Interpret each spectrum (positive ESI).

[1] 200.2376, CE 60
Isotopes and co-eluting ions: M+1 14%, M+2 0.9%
[200.2375,1000] [C13H30N+ (precursor)]
[116.1439,237] [C7H18N+ (loss of C6H12)]
[57.0708,104] [C4H9+]
[76.9339,11]
[85.1017,10] [C6H13+]
[72.9380,8]
[59.9455,6]
Best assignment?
Ion formula C13H30N+; adduct and structure open. Class: Organonitrogen compounds. Elutes at 8.4 min.

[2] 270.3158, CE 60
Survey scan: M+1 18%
[270.3157,1000] [C18H40N+ (precursor)]
[186.2218,145] [C12H28N+ (loss of C6H12)]
[57.0709,95] [C4H9+]
[102.1282,47] [C6H16N+]
[85.1018,23] [C6H13+]
[184.2053,8]
[100.1126,6] [C6H14N+]
[252.3136,5]
Best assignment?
Ion formula C18H40N+; adduct and structure open. Class: Organonitrogen compounds. Elutes at 8.6 min.

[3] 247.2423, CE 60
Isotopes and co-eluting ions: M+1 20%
[79.0550,1000] [C6H7+]
[93.0706,870] [C7H9+]
[67.0552,846] [C5H7+]
[81.0707,683] [C6H9+]
[95.0862,504] [C7H11+]
[107.0861,489] [C8H11+]
[55.0552,481] [C4H7+]
[121.1016,440] [C9H13+]
[91.0549,387] [C7H7+]
[135.1170,306] [C10H15+]
[247.2424,302] [C18H31+ (precursor)]
[69.0707,250] [C5H9+]
[95.0498,220]
[149.1329,198] [C11H17+ (loss of C7H14)]
[109.1017,189] [C8H13+]
[124.0873,184]
[105.0704,162] [C8H9+]
[163.1487,133] [C12H19+ (loss of C6H12)]
Annotation?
Ion formula C18H31+; adduct and structure open. Elutes at 8.6 min.
Ranked candidates: octadeca-3,6,9,12-tetraene, CCC=CCC=CCC=CCC=CCCCCC as [M+H]+, p=19% | octadeca-7,9,12-trien-6-ol, CCCCCC=CCC=CC=CC(O)CCCCC as [M+H-H2O]+, p=7% | something else, p=74%

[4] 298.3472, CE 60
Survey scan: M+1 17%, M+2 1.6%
[298.3474,1000] [C20H44N+ (precursor)]
[57.0708,324] [C4H9+]
[186.2217,131] [C12H28N+]
[71.0864,92] [C5H11+]
[67.0551,81]
[62.0609,50]
[55.0552,47] [C4H7+]
[130.9390,45]
[69.0707,43] [C5H9+]
[81.0707,41]
[114.9618,38]
[102.1283,37] [C6H16N+]
[188.1237,25]
[201.1882,25]
[79.0549,24]
[93.0704,22]
[63.0638,22]
[272.0696,20]
Best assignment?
Ion formula C20H44N+; adduct and structure open. Class: Organonitrogen compounds. Elutes at 8.5 min.

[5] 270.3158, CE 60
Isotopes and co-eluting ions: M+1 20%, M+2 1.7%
[270.3157,1000] [C18H40N+ (precursor)]
[186.2220,135] [C12H28N+ (loss of C6H12)]
[57.0708,90] [C4H9+]
[102.1282,46] [C6H16N+]
[85.1019,26] [C6H13+]
What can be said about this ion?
Ion formula C18H40N+; adduct and structure open. Class: Organonitrogen compounds. Elutes at 8.4 min.

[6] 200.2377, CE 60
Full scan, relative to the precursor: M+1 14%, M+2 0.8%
[200.2375,1000] [C13H30N+ (precursor)]
[116.1438,175] [C7H18N+ (loss of C6H12)]
[57.0708,92] [C4H9+]
[76.9336,9]
[85.1018,9] [C6H13+]
[114.1278,6]
What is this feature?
Ion formula C13H30N+; adduct and structure open. Class: Organonitrogen compounds. Elutes at 8.6 min.

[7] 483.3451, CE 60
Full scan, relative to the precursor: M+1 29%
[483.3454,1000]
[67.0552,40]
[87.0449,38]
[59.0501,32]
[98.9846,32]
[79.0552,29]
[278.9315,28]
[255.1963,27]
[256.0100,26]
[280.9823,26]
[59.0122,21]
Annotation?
No annotation. Elutes at 8.7 min.

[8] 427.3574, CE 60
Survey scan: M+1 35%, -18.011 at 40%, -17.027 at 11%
[55.0552,1000] [C4H7+]
[81.0706,953] [C6H9+]
[105.0704,787] [C8H9+]
[95.0862,771] [C7H11+]
[91.0548,620] [C7H7+]
[67.0551,576] [C5H7+]
[107.0860,521] [C8H11+]
[93.0705,512] [C7H9+]
[83.0863,503] [C6H11+]
[119.0860,488] [C9H11+]
[69.0708,464] [C5H9+]
[145.1012,383] [C11H13+]
[79.0550,371] [C6H7+]
[133.1018,363] [C10H13+]
[427.3612,204] [C29H47O2+ (precursor)]
[159.1170,197] [C12H15+]
[109.1016,191] [C8H13+]
[131.0856,189] [C10H11+]
Identity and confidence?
Ion formula C29H47O2+; adduct and structure open. Class: Prenol lipids. Elutes at 8.5 min.

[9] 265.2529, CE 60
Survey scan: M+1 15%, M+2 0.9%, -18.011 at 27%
[55.0552,1000] [C4H7+]
[69.0708,674] [C5H9+]
[67.0551,593] [C5H7+]
[81.0706,498] [C6H9+]
[95.0862,406] [C7H11+]
[83.0862,342] [C6H11+]
[79.0550,338] [C6H7+]
[93.0705,278] [C7H9+]
[57.0708,207] [C4H9+]
[247.2426,180] [C18H31+ (loss of H2O)]
[97.1018,180] [C7H13+]
[265.2527,178] [C18H33O+ (precursor)]
[121.1016,157] [C9H13+]
[109.1016,153] [C8H13+]
[135.1171,143] [C10H15+]
[107.0861,137] [C8H11+]
[149.1326,106] [C11H17+]
[91.0550,100] [C7H7+]
What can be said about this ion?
Likely formula C18H34O2 ([M+H-H2O]+, ion C18H33O+). Class: Fatty Acyls. Elutes at 8.6 min.

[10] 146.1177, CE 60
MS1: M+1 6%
[73.0292,1000] [C3H5O2+ (loss of C4H11N)]
[64.9281,330]
[146.1179,294] [C7H16NO2+ (precursor)]
[100.1127,244] [C6H14N+ (loss of CH2O2)]
[128.0498,212]
[123.9647,212]
[74.0973,172] [C4H12N+ (loss of C3H4O2)]
[72.0816,146] [C4H10N+ (loss of C3H6O2)]
[62.9299,55]
[91.0546,51]
[58.0660,28]
[121.9664,26]
[118.1232,16]
[118.0655,14]
[129.0448,13]
[86.0973,13]
[128.1422,11]
Which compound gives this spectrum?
Ion formula C7H16NO2+; adduct and structure open. Elutes at 8.3 min.

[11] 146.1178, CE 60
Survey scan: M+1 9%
[73.0293,1000] [C3H5O2+ (loss of C4H11N)]
[64.9281,344]
[146.1177,311] [C7H16NO2+ (precursor)]
[100.1127,277] [C6H14N+ (loss of CH2O2)]
[123.9647,205]
[72.0817,182] [C4H10N+ (loss of C3H6O2)]
[74.0973,172] [C4H12N+ (loss of C3H4O2)]
[62.9300,48]
[91.0548,30]
[128.0495,28]
[118.1231,26]
[58.0661,14]
[128.1439,12]
Annotation?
Ion formula C7H16NO2+; adduct and structure open. Elutes at 8.5 min.

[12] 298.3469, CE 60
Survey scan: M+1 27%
[298.3471,1000] [C20H44N+ (precursor)]
[57.0709,337] [C4H9+]
[186.2222,199] [C12H28N+]
[71.0863,131] [C5H11+]
[114.9620,51]
[130.9389,42]
[81.0707,40]
[55.0552,38] [C4H7+]
[102.1283,36] [C6H16N+]
[67.0551,32]
[95.0858,30]
[91.0548,25]
[69.0708,24] [C5H9+]
What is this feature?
Ion formula C20H44N+; adduct and structure open. Class: Organonitrogen compounds. Elutes at 8.3 min.

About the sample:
Species: Rattus norvegicus
MS platform: Thermo Q Exactive Orbitrap
Time: 2 weeks
Material: feces
Treatment: normal saline (CCl4 model control)
Health: CCl4-induced liver fibrosis
Sample metadata: sample source: normal saline
Data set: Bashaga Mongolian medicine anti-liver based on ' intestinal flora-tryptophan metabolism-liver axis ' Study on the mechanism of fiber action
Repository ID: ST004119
